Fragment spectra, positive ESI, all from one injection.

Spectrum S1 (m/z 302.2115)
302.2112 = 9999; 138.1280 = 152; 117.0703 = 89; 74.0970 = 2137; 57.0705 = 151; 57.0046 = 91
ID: Ion formula C19H28NO2+; adduct and structure open. Confidence 0.97. RT = 3.0 min

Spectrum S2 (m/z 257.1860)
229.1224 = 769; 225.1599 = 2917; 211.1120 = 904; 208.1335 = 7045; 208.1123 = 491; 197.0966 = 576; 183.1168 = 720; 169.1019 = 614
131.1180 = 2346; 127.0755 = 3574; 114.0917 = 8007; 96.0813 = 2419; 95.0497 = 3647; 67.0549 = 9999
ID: Likely formula C13H24N2O3 ([M+H]+, ion C13H25N2O3+). Confidence 0.87. RT = 3.3 min

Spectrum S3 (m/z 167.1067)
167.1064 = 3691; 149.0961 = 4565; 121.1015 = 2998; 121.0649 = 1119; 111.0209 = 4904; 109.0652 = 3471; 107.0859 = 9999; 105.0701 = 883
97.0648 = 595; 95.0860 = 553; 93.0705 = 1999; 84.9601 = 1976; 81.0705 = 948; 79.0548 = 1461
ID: Ion formula C10H15O2+; adduct and structure open. Confidence 1.00. RT = 3.8 min

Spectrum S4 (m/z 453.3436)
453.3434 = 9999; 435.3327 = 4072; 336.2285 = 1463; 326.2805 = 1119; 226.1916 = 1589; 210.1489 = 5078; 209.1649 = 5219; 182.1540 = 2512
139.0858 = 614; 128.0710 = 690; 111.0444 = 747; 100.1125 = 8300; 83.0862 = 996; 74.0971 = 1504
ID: Fragment formulas: 226.1916 C12H24N3O+, 210.1489 C12H20NO2+, 209.1649 C12H21N2O+, 182.1540 C11H20NO+, 100.1125 C6H14N+, 74.0971 C4H12N+. Ion formula C24H45N4O4+; adduct and structure open. Likely class: Lactams. Confidence 1.00. RT = 4.1 min

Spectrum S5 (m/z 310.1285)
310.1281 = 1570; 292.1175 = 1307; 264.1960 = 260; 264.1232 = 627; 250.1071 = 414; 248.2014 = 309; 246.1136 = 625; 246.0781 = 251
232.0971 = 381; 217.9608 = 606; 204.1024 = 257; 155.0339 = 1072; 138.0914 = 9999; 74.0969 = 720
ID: Fragment formulas: 155.0339 C7H7O4+, 138.0914 C8H12NO+. Ion formula C15H20NO6+; adduct and structure open. Confidence 0.99. RT = 3.4 min

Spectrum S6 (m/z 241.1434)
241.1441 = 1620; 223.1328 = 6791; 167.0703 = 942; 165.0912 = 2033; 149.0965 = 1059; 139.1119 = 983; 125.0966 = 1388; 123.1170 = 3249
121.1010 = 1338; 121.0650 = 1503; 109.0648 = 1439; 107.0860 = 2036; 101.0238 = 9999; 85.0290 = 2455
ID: Main product ions: 223.1328 C13H19O3+, 123.1170 C9H15+, 101.0238 C4H5O3+. Likely formula C13H20O4 ([M+H]+, ion C13H21O4+). Confidence 0.94. RT = 3.6 min

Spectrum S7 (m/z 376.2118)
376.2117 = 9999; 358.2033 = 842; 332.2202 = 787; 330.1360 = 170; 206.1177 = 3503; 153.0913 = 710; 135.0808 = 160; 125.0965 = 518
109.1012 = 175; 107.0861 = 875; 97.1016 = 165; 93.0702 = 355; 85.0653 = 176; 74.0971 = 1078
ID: Fragments: 206.1177 C12H16NO2+, 74.0971 C4H12N+. Ion formula C21H30NO5+; adduct and structure open. Confidence 0.97. RT = 4.1 min

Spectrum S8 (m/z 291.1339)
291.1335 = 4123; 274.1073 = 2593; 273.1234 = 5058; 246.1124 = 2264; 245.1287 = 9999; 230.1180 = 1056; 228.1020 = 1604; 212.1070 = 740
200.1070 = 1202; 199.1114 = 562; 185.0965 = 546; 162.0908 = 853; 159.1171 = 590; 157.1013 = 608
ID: Ion formula C15H19N2O4+; adduct and structure open. Confidence 0.99. RT = 3.2 min

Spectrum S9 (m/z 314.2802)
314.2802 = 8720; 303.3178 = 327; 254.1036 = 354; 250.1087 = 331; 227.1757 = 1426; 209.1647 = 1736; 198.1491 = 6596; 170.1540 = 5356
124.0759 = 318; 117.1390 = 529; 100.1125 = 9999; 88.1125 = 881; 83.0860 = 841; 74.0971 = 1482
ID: Likely formula C17H35N3O2 ([M+H]+, ion C17H36N3O2+). Confidence 0.96. RT = 3.3 min.
Possible structures for C17H35N3O2 [M+H]+ (probability): CCCCCNC(=O)CCCCC(=O)NCCCCCCN (in silico), p=0.20; something else, p=0.80

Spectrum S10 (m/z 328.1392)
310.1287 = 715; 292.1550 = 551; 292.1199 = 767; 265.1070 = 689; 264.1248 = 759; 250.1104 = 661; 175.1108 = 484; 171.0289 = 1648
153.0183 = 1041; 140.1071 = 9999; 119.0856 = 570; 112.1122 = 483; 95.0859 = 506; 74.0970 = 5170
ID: Ion formula C15H22NO7+; adduct and structure open. Confidence 0.98. RT = 3.5 min

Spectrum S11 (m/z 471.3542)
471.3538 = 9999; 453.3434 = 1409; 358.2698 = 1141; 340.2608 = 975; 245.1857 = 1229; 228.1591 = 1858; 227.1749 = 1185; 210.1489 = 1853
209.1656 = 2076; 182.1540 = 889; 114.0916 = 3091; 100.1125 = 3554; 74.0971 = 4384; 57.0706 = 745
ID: Likely formula C24H46N4O5 ([M+H]+, ion C24H47N4O5+). Likely class: Fatty Acyls. Confidence 0.93. RT = 2.9 min

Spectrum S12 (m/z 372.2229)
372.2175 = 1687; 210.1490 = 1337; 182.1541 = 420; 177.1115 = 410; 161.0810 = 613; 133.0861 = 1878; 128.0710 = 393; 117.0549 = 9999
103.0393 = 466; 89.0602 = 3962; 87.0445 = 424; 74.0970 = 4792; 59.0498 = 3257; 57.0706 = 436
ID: Ion formula C15H34NO9+; adduct and structure open. Likely class: Carboxylic acids and derivatives. Confidence 0.99. RT = 3.3 min

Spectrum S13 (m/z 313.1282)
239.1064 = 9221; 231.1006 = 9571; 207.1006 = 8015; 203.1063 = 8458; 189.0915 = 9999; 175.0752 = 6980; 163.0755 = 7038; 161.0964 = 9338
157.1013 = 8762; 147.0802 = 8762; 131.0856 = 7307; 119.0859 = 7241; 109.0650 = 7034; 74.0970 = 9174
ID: Ion formula C15H21O7+; adduct and structure open. Confidence 0.94. RT = 3.6 min

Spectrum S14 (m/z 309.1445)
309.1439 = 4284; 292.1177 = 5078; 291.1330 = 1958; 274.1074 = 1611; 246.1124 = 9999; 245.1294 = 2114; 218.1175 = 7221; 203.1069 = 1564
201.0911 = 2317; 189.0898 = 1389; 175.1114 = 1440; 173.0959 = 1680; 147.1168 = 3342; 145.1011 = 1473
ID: Ion formula C15H21N2O5+; adduct and structure open. Confidence 0.99. RT = 3.1 min

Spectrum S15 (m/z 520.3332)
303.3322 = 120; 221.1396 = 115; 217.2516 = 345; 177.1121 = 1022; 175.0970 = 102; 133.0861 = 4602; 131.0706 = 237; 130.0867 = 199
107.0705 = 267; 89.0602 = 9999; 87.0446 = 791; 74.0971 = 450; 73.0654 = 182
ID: [M+NH4]+, C22H46O12, OCCOCCOCCOCCOCCOCCOCCOCCOCCOCCOCCO, undecaethylene glycol [level 2]. Compound class: Organic oxygen compounds > Organooxygen compounds. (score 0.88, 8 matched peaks). RT = 3.6 min

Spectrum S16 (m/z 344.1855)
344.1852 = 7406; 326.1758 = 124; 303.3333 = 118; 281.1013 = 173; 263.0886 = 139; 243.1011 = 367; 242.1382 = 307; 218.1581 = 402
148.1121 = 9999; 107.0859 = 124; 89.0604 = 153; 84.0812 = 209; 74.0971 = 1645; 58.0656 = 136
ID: Ion formula C20H26NO4+; adduct and structure open. Confidence 1.00. RT = 3.1 min

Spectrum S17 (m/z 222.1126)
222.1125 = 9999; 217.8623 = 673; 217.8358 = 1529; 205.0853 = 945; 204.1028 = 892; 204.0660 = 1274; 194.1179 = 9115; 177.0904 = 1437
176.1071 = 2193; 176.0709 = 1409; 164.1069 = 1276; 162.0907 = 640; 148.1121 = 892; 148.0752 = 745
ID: Ion formula C12H16NO3+; adduct and structure open. Confidence 0.99. RT = 3.3 min

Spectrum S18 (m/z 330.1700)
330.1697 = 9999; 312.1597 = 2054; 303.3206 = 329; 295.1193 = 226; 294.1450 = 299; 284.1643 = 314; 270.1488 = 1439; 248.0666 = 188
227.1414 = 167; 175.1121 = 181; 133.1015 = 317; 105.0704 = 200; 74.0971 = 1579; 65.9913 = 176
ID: Ion formula C19H24NO4+; adduct and structure open. Confidence 1.00. RT = 3.1 min

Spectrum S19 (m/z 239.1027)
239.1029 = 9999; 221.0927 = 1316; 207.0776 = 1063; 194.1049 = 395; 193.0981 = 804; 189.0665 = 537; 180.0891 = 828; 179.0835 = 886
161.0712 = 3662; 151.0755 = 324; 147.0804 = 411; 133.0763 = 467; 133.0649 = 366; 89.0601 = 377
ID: Likely formula C11H14N2O4 ([M+H]+, ion C11H15N2O4+). Confidence 0.95. RT = 3.5 min.
Possible structures for C11H14N2O4 [M+H]+ (probability): 3-[5-(3-methoxy-3-oxopropyl)pyrazin-2-yl]propanoic acid, COC(=O)CCc1cnc(CCC(=O)O)cn1, p=0.17; something else, p=0.83

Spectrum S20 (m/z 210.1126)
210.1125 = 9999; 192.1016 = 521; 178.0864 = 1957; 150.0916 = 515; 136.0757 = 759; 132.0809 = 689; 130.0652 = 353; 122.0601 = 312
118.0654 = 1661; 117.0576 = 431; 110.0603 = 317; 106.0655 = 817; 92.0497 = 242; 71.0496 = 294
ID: Fragments: 178.0864 C10H12NO2+, 118.0654 C8H8N+, 106.0655 C7H8N+. Likely formula C11H15NO3 ([M+H]+, ion C11H16NO3+). Confidence 0.73. RT = 3.1 min.
Possible structures for C11H15NO3 [M+H]+ (probability): methyl 5-(1-oxidopyridin-1-ium-3-yl)pentanoate, COC(=O)CCCCc1ccc[n+]([O-])c1, p=0.30; something else, p=0.70

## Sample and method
Source given for the study: environmental samples
Instrument: Q Exactive HF
Preparation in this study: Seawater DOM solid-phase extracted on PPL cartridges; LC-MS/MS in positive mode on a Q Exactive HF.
Method: LC-MS/MS positive mode, Q Exactive HF
Setting: incubation experiment E2
Material: seawater dissolved organic matter
Extract: PPL solid-phase extraction
Data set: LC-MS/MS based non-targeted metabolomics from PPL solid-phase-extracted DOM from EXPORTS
